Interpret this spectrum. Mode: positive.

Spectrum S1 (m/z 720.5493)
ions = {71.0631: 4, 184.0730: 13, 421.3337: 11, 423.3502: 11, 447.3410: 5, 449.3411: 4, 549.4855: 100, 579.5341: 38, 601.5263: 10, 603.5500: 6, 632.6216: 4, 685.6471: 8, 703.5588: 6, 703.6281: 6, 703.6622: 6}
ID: No annotation. tR 532 s.

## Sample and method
Source: Mus musculus
Study design: Tibialis anterior muscle from wild type mice and mdx/mTR mice, a model of muscular dystrophy, was profiled by metabolomics and shotgun lipidomics. The two genotype groups (6 mice each) are compared.
Sample metadata: material: tibialis anterior skeletal muscle; method: positive mode; genotype: mdx/mTR mutant; health: muscular dystrophy model
Study: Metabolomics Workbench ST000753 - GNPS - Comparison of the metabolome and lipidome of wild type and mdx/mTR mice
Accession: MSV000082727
